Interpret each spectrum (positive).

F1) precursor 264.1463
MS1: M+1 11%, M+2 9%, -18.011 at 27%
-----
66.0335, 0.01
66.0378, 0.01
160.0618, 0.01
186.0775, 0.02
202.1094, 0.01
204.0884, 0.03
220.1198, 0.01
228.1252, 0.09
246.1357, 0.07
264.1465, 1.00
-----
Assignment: C12H18N5O2+ fits the precursor and fragments; [M+H]+ of C12H17N5O2. Structure not assigned. RT 6.1 min. Energy setting: 30.
Fragment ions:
264.1465 = C12H18N5O2+ (precursor)
246.1357 = C12H16N5O+ loss of H2O
228.1252 = C12H14N5+ loss of 2 H2O
220.1198 = C10H14N5O+ loss of C2H4O
204.0884 = C9H10N5O+ loss of C3H8O
202.1094 = C10H12N5+ loss of C2H6O2
186.0775 = C9H8N5+ loss of C3H10O2
160.0618 = C7H6N5+
66.0335 = C4H4N+

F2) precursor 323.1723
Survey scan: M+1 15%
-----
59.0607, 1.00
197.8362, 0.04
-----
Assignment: The ion is C15H23N4O4+. Another ion of the same compound would help confirm this. Estimated probability 0.92. RT 6.1 min. Energy setting: 30.
Fragment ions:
59.0607 = C2H7N2+

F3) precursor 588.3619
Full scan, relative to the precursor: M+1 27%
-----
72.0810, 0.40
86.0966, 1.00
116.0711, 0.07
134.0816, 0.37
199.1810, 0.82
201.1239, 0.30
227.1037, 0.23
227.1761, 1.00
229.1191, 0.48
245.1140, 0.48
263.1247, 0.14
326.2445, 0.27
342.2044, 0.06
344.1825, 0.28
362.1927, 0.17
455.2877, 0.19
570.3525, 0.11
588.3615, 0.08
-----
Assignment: C27H50N5O9+; most likely C27H49N5O9 as [M+H]+. No structure assigned. Estimated probability 0.99. RT 6.1 min. Energy setting: 30.
Fragment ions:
588.3615 = C27H50N5O9+ (precursor)
570.3525 = C27H48N5O8+ loss of H2O
455.2877 = C22H39N4O6+
362.1927 = C15H28N3O7+
344.1825 = C15H26N3O6+
326.2445 = C17H32N3O3+
263.1247 = C10H19N2O6+
245.1140 = C10H17N2O5+
229.1191 = C10H17N2O4+
227.1761 = C12H23N2O2+
227.1037 = C10H15N2O4+
201.1239 = C9H17N2O3+
199.1810 = C11H23N2O+
134.0816 = C5H12NO3+
116.0711 = C5H10NO2+
86.0966 = C5H12N+
72.0810 = C4H10N+

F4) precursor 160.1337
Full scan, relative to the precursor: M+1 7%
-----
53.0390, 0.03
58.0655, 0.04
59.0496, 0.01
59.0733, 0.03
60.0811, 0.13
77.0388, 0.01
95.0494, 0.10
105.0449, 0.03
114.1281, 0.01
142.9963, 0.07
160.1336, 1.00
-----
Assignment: The ion is C8H18NO2+. Estimated probability 1.00. RT 6.1 min. Energy setting: 30.
Fragment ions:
160.1336 = C8H18NO2+ (precursor)
114.1281 = C7H16N+ loss of CH2O2
77.0388 = C6H5+ loss of C2H13NO2
60.0811 = C3H10N+
59.0496 = C3H7O+
58.0655 = C3H8N+
53.0390 = C4H5+

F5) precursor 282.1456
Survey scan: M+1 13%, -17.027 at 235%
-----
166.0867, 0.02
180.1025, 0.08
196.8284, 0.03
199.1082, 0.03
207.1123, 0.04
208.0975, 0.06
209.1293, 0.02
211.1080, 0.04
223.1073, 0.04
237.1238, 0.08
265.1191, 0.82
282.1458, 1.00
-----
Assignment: The ion is C13H20N3O4+. Estimated probability 0.99. RT 6.1 min. Energy setting: 30.
Fragment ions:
282.1458 = C13H20N3O4+ (precursor)
265.1191 = C13H17N2O4+ loss of NH3
237.1238 = C12H17N2O3+ loss of CH3NO
211.1080 = C10H15N2O3+ loss of C3H5NO
208.0975 = C11H14NO3+ loss of C2H6N2O
180.1025 = C10H14NO2+

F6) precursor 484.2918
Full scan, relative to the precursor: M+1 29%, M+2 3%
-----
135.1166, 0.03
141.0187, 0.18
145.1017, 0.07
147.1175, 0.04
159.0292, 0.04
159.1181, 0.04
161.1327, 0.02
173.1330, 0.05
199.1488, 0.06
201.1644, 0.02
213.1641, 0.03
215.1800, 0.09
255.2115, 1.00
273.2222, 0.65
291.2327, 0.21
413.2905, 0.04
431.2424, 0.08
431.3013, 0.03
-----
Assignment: The ion is C25H42NO8+. Estimated probability 1.00. RT 6.1 min. Energy setting: 30.
Fragment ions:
291.2327 = C19H31O2+
273.2222 = C19H29O+
255.2115 = C19H27+
215.1800 = C16H23+
199.1488 = C15H19+
173.1330 = C13H17+
159.1181 = C12H15+
159.0292 = C6H7O5+
147.1175 = C11H15+
145.1017 = C11H13+
141.0187 = C6H5O4+

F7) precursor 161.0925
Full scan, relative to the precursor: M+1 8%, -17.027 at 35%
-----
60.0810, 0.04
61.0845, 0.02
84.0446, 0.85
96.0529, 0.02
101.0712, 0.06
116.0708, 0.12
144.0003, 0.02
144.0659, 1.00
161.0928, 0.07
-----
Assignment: The ion is C6H13N2O3+. Estimated probability 1.00. RT 6.1 min. Energy setting: 30.
Fragment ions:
161.0928 = C6H13N2O3+ (precursor)
144.0659 = C6H10NO3+ loss of NH3
116.0708 = C5H10NO2+ loss of CH3NO
101.0712 = C4H9N2O+ loss of C2H4O2
84.0446 = C4H6NO+ loss of C2H7NO2

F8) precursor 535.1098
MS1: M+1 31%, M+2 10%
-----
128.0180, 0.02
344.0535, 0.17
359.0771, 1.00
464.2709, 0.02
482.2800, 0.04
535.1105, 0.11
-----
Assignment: C24H23O14+; most likely C24H22O14 as [M+H]+. No structure assigned. Estimated probability 0.96. RT 6.2 min. Energy setting: 30.
Possible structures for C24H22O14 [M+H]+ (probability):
COc1cc(-c2oc3cc4c(c(O)c3c(=O)c2OC)OCO4)ccc1OC1OC(C(=O)O)C(O)C(O)C1O (0.25)
something else (0.75)
Fragment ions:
535.1105 = C24H23O14+ (precursor)
359.0771 = C18H15O8+
344.0535 = C17H12O8+•

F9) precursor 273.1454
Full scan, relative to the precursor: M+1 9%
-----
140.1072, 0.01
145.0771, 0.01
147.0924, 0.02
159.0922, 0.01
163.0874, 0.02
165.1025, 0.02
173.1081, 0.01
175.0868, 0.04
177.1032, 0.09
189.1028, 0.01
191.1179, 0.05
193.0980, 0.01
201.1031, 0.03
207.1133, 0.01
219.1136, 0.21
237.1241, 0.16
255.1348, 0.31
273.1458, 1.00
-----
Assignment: C12H21N2O5+; most likely C12H20N2O5 as [M+H]+. No structure assigned. Estimated probability 0.98. RT 6.2 min. Energy setting: 30.
Possible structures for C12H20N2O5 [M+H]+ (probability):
4-[5-(3,4-dihydroxybutyl)pyrazin-2-yl]butane-1,2,3-triol, OCC(O)CCc1cnc(CC(O)C(O)CO)cn1 (0.22)
1-[6-(4-hydroxybutyl)pyrazin-2-yl]butane-1,2,3,4-tetrol, OCCCCc1cncc(C(O)C(O)C(O)CO)n1 (0.06)
4-[6-(2,3-dihydroxybutyl)pyrazin-2-yl]butane-1,2,3-triol, CC(O)C(O)Cc1cncc(CC(O)C(O)CO)n1 (0.04)
4-[5-(2,3-dihydroxybutyl)pyrazin-2-yl]butane-1,2,3-triol, CC(O)C(O)Cc1cnc(CC(O)C(O)CO)cn1 (0.03)
something else (0.65)
Fragment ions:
273.1458 = C12H21N2O5+ (precursor)
255.1348 = C12H19N2O4+ loss of H2O
237.1241 = C12H17N2O3+ loss of 2 H2O
219.1136 = C12H15N2O2+ loss of 3 H2O
207.1133 = C11H15N2O2+ loss of CH6O3
201.1031 = C12H13N2O+ loss of H8O4
191.1179 = C11H15N2O+ loss of CH6O4
177.1032 = C10H13N2O+ loss of C2H8O4
175.0868 = C10H11N2O+ loss of C2H10O4
165.1025 = C9H13N2O+
163.0874 = C9H11N2O+
147.0924 = C9H11N2+

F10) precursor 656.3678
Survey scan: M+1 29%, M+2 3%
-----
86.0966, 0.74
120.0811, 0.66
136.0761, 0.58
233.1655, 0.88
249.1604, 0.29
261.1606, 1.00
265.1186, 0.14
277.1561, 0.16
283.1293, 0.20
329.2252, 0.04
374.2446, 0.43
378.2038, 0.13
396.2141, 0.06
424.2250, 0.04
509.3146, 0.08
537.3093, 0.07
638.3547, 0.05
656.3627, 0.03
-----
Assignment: C34H50N5O8+; most likely C34H49N5O8 as [M+H]+. No structure assigned. Estimated probability 1.00. RT 6.2 min. Energy setting: 30.
Possible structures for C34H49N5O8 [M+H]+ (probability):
CC(C)CC(NC(=O)C(N)Cc1ccccc1)C(=O)NC(CC(C)C)C(=O)NC(Cc1ccc(O)cc1)C(=O)NC(C(=O)O)C(C)O (in silico) (0.11)
something else (0.89)
Fragment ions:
656.3627 = C34H50N5O8+ (precursor)
638.3547 = C34H48N5O7+ loss of H2O
537.3093 = C30H41N4O5+
509.3146 = C29H41N4O4+
396.2141 = C19H30N3O6+
378.2038 = C19H28N3O5+
374.2446 = C21H32N3O3+
283.1293 = C13H19N2O5+
277.1561 = C15H21N2O3+
265.1186 = C13H17N2O4+
261.1606 = C15H21N2O2+
249.1604 = C14H21N2O2+
233.1655 = C14H21N2O+
136.0761 = C8H10NO+
120.0811 = C8H10N+
86.0966 = C5H12N+

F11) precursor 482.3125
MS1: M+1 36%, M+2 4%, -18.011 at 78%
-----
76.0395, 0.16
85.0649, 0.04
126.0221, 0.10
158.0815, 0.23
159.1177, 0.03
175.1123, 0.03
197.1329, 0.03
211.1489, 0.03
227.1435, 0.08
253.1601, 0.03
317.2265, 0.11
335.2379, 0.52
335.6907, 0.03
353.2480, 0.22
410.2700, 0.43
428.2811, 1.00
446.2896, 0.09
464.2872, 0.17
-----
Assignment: C26H44NO7+; most likely C26H43NO7 as [M+H]+. No structure assigned. Likely class: Steroids and steroid derivatives. Estimated probability 0.90. RT 6.2 min. Energy setting: 30.
Fragment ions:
428.2811 = C26H38NO4+ loss of 3 H2O
410.2700 = C26H36NO3+ loss of H8O4
353.2480 = C24H33O2+
335.2379 = C24H31O+
317.2265 = C24H29+
227.1435 = C16H19O+
158.0815 = C7H12NO3+
76.0395 = C2H6NO2+

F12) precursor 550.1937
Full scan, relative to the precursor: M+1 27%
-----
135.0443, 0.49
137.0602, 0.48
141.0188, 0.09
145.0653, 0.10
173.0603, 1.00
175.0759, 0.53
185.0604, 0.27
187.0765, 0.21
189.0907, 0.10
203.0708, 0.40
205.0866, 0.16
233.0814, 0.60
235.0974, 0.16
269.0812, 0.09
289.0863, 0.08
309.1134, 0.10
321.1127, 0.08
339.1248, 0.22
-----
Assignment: C26H32NO12+; most likely C26H28O12 as [M+NH4]+. No structure assigned. Estimated probability 1.00. RT 6.2 min. Energy setting: 30.
Fragment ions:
321.1127 = C20H17O4+
309.1134 = C19H17O4+
289.0863 = C19H13O3+
269.0812 = C16H13O4+
235.0974 = C13H15O4+
233.0814 = C13H13O4+
205.0866 = C12H13O3+
203.0708 = C12H11O3+
189.0907 = C12H13O2+
187.0765 = C12H11O2+
185.0604 = C12H9O2+
175.0759 = C11H11O2+
173.0603 = C11H9O2+
145.0653 = C10H9O+
141.0188 = C6H5O4+
137.0602 = C8H9O2+
135.0443 = C8H7O2+

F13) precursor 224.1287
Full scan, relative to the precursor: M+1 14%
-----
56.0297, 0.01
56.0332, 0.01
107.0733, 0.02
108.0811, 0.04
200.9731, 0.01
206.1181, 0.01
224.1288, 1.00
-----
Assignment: Ion formula probably C12H18NO3+. Estimated probability 0.87. RT 6.2 min. Energy setting: 30.
Fragment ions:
224.1288 = C12H18NO3+ (precursor)
206.1181 = C12H16NO2+ loss of H2O
108.0811 = C7H10N+
107.0733 = C7H9N+•

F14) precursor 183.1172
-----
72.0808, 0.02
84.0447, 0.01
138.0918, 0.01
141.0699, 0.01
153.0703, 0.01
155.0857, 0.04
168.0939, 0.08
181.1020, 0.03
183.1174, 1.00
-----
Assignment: The ion is C14H15+. Estimated probability 1.00. RT 6.3 min. Energy setting: 30.
Fragment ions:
183.1174 = C14H15+ (precursor)
168.0939 = C13H12+•
155.0857 = C12H11+ loss of C2H4
153.0703 = C12H9+ loss of C2H6
141.0699 = C11H9+ loss of C3H6

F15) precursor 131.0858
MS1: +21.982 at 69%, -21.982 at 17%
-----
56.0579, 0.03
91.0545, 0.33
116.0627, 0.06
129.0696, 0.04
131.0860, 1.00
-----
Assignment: The ion is C10H11+. Estimated probability 1.00. RT 6.3 min. Energy setting: 30.
Fragment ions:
131.0860 = C10H11+ (precursor)
116.0627 = C9H8+•
91.0545 = C7H7+ loss of C3H4

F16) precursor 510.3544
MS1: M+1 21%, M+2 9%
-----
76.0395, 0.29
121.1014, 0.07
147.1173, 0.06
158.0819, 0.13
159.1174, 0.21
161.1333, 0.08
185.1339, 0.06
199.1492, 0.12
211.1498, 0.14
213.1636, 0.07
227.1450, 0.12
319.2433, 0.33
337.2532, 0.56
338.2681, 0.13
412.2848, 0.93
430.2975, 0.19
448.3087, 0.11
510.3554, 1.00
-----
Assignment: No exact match. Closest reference: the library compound, CC(=O)NNC1CC2C(C(O)CC3CC(O)CCC32C)C2CCC(C(C)CCC(=O)NCC(=O)O)C12C ([M+H]+ 522.3538), shifted by -12.0000 (-C). (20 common, 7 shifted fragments) Likely C27H47N3O6, observed as [M+H]+. Treat the relationship as a lead only. RT 6.3 min. Energy setting: 30.
Fragment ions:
510.3554 = C27H48N3O6+ (precursor)
430.2975 = C26H40NO4+ loss of CH8N2O2
412.2848 = C26H38NO3+ loss of CH10N2O3
337.2532 = C24H33O+
319.2433 = C24H31+
213.1636 = C16H21+
199.1492 = C15H19+
185.1339 = C14H17+
161.1333 = C12H17+
159.1174 = C12H15+
158.0819 = C7H12NO3+
147.1173 = C11H15+
121.1014 = C9H13+
76.0395 = C2H6NO2+

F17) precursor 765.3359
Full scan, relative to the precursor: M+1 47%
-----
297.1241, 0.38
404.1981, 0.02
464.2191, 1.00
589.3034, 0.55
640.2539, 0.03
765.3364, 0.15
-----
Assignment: No confident match or formula. RT 6.4 min. Energy setting: 30.

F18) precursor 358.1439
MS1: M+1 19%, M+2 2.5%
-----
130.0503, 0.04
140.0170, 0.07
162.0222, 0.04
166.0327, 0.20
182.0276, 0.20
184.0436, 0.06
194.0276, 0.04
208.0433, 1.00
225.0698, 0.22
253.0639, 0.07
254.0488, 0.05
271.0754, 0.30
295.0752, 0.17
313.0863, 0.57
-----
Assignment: Ion formula probably C15H24N3O5S+. Likely class: Carboxylic acids and derivatives. Estimated probability 0.70. RT 6.5 min. Energy setting: 30.
Possible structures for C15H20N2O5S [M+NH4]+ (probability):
CCOC(=O)C(CSc1cc(NC(C)=O)ccc1O)NC(C)=O (in silico) (0.11)
something else (0.89)
Fragment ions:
313.0863 = C13H17N2O5S+ loss of C2H7N
295.0752 = C13H15N2O4S+ loss of C2H9NO
271.0754 = C11H15N2O4S+ loss of C4H9NO
254.0488 = C11H12NO4S+
253.0639 = C11H13N2O3S+
225.0698 = C10H13N2O2S+
208.0433 = C10H10NO2S+
194.0276 = C9H8NO2S+
184.0436 = C8H10NO2S+
182.0276 = C8H8NO2S+
166.0327 = C8H8NOS+
140.0170 = C6H6NOS+

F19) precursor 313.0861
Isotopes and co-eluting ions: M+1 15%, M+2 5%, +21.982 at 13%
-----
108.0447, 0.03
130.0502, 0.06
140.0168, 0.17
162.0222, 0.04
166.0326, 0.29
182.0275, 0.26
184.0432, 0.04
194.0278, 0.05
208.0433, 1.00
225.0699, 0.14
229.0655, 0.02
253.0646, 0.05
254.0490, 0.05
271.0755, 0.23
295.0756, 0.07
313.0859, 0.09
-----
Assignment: The ion is C13H17N2O5S+. Estimated probability 1.00. RT 6.5 min. Energy setting: 30.
Fragment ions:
313.0859 = C13H17N2O5S+ (precursor)
295.0756 = C13H15N2O4S+ loss of H2O
271.0755 = C11H15N2O4S+ loss of C2H2O
254.0490 = C11H12NO4S+ loss of C2H5NO
253.0646 = C11H13N2O3S+ loss of C2H4O2
225.0699 = C10H13N2O2S+ loss of C3H4O3
208.0433 = C10H10NO2S+
194.0278 = C9H8NO2S+
184.0432 = C8H10NO2S+
182.0275 = C8H8NO2S+
166.0326 = C8H8NOS+
140.0168 = C6H6NOS+
130.0502 = C5H8NO3+

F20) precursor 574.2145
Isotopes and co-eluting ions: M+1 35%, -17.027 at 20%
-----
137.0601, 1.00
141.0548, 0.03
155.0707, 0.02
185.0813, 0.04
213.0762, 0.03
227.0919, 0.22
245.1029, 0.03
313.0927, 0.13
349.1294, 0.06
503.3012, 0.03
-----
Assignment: C25H36NO14+; most likely C25H32O14 as [M+NH4]+. No structure assigned. Estimated probability 1.00. RT 6.5 min. Energy setting: 30.
Fragment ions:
349.1294 = C18H21O7+
313.0927 = C14H17O8+
227.0919 = C11H15O5+
137.0601 = C8H9O2+

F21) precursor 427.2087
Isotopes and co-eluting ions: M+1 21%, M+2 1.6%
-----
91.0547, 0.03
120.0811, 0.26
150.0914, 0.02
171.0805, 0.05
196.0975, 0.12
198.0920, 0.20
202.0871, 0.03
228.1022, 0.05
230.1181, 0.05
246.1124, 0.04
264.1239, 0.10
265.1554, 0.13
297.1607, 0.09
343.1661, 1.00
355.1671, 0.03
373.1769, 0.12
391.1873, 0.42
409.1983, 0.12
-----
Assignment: C20H31N2O8+; most likely C20H30N2O8 as [M+H]+. No structure assigned. Likely class: Carboxylic acids and derivatives. Estimated probability 0.99. RT 6.6 min. Energy setting: 30.
Possible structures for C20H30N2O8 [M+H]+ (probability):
CC(C)C(NC(=O)C(Cc1ccccc1)NCC(=O)C(O)C(O)C(O)CO)C(=O)O (in silico) (0.13)
something else (0.87)
Fragment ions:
409.1983 = C20H29N2O7+ loss of H2O
391.1873 = C20H27N2O6+ loss of 2 H2O
373.1769 = C20H25N2O5+ loss of 3 H2O
343.1661 = C19H23N2O4+ loss of CH8O4
297.1607 = C18H21N2O2+
265.1554 = C14H21N2O3+
264.1239 = C14H18NO4+
246.1124 = C14H16NO3+
230.1181 = C14H16NO2+
228.1022 = C14H14NO2+
198.0920 = C13H12NO+
196.0975 = C10H14NO3+
171.0805 = C12H11O+
120.0811 = C8H10N+

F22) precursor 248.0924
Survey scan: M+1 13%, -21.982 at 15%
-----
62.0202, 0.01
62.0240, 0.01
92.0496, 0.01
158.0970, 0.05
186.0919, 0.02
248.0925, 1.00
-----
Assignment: Level 4: C13H13NO4 | [M+H]+. RT 6.6 min. Energy setting: 30.
Fragment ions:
248.0925 = C13H14NO4+ (precursor)
186.0919 = C12H12NO+ loss of CH2O3
158.0970 = C11H12N+ loss of C2H2O4
92.0496 = C6H6N+
62.0240 = CH4NO2+

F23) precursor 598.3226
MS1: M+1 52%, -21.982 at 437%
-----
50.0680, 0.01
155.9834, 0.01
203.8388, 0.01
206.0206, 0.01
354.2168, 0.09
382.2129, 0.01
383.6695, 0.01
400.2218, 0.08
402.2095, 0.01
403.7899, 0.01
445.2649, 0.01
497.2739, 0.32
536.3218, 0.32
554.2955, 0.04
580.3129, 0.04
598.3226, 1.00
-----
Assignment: C29H45N5NaO7+; most likely C29H45N5O7 as [M+Na]+. No structure assigned. Estimated probability 0.98. RT 6.7 min. Energy setting: 30.
Fragment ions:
598.3226 = C29H45N5NaO7+ (precursor)
580.3129 = C29H43N5NaO6+ loss of H2O
554.2955 = C27H41N5NaO6+ loss of C2H4O
536.3218 = C28H43N5NaO4+ loss of CH2O3
497.2739 = C25H38N4NaO5+
400.2218 = C20H31N3NaO4+
354.2168 = C19H29N3NaO2+

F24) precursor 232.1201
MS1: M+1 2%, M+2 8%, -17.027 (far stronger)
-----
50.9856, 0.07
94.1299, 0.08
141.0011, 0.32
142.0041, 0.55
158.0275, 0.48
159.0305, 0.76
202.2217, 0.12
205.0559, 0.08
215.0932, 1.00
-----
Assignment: No confident match or formula. RT 6.7 min. Energy setting: 30.

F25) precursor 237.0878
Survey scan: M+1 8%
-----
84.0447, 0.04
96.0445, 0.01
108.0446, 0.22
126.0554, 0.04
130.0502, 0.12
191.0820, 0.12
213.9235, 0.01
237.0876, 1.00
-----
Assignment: C11H13N2O4+; most likely C11H12N2O4 as [M+H]+. No structure assigned. Estimated probability 0.77. RT 6.7 min. Energy setting: 30.
Fragment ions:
237.0876 = C11H13N2O4+ (precursor)
191.0820 = C10H11N2O2+ loss of CH2O2
130.0502 = C5H8NO3+
126.0554 = C6H8NO2+
108.0446 = C6H6NO+
96.0445 = C5H6NO+
84.0447 = C4H6NO+

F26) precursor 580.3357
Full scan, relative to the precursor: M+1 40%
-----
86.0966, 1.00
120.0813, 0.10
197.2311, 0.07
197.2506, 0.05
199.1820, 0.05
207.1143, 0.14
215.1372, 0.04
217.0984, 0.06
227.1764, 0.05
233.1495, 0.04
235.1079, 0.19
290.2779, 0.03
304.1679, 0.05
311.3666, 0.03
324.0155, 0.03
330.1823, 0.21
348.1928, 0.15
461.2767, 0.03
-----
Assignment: C28H46N5O8+; most likely C28H45N5O8 as [M+H]+. No structure assigned. Estimated probability 0.98. RT 6.8 min. Energy setting: 30.
Fragment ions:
348.1928 = C18H26N3O4+
330.1823 = C18H24N3O3+
235.1079 = C12H15N2O3+
227.1764 = C12H23N2O2+
217.0984 = C12H13N2O2+
207.1143 = C11H15N2O2+
199.1820 = C11H23N2O+
120.0813 = C8H10N+
86.0966 = C5H12N+

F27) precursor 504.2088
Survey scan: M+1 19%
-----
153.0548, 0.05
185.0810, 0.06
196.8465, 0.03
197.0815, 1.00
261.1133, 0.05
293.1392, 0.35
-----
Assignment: C22H34NO12+; most likely C22H30O12 as [M+NH4]+. No structure assigned. Estimated probability 0.98. RT 6.8 min. Energy setting: 30.
Fragment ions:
293.1392 = C16H21O5+
261.1133 = C15H17O4+
197.0815 = C10H13O4+
185.0810 = C9H13O4+
153.0548 = C8H9O3+

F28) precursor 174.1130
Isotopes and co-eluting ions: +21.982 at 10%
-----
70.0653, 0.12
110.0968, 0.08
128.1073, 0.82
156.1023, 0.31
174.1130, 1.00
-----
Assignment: C8H16NO3+; most likely C8H15NO3 as [M+H]+. No structure assigned. Likely class: Carboxylic acids and derivatives. Estimated probability 0.92. RT 6.8 min. Energy setting: 30.
Possible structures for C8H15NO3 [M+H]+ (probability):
3-methyl-2-(2-oxopropylamino)butanoic acid, CC(=O)CNC(C(=O)O)C(C)C (0.44)
2,6,6-trimethylmorpholine-3-carboxylic acid, CC1OC(C)(C)CNC1C(=O)O (0.07)
CC(C=O)NC(C(=O)O)C(C)C (0.05)
something else (0.44)
Fragment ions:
174.1130 = C8H16NO3+ (precursor)
156.1023 = C8H14NO2+ loss of H2O
128.1073 = C7H14NO+ loss of CH2O2
110.0968 = C7H12N+ loss of CH2O2 + H2O
70.0653 = C4H8N+

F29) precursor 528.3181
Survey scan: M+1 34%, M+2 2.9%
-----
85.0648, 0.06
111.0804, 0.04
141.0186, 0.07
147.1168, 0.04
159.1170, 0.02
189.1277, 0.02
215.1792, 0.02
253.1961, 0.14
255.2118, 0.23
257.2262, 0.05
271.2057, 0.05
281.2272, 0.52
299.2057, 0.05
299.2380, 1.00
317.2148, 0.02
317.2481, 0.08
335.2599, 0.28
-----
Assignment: C27H46NO9+; most likely C27H42O9 as [M+NH4]+. No structure assigned. Estimated probability 0.93. RT 6.9 min. Energy setting: 30.
Fragment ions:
335.2599 = C21H35O3+
317.2481 = C21H33O2+
299.2380 = C21H31O+
281.2272 = C21H29+
271.2057 = C19H27O+
257.2262 = C19H29+
255.2118 = C19H27+
253.1961 = C19H25+
147.1168 = C11H15+
141.0186 = C6H5O4+
111.0804 = C7H11O+
85.0648 = C5H9O+

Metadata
Source: Homo sapiens
Mass spectrometer: Thermo Q Exactive Plus Orbitrap
Study design: Jejunal lumen fluid was sampled from one human subject at about 30 minute intervals over 8 hours. Metabolite profiles across time give insight into gastrointestinal function, with diet and acetaminophen intake recorded.
This injection: material: jejunum lumen supernatant; method: HILIC, positive mode; time: time point 10; factor: Time point 10
Study: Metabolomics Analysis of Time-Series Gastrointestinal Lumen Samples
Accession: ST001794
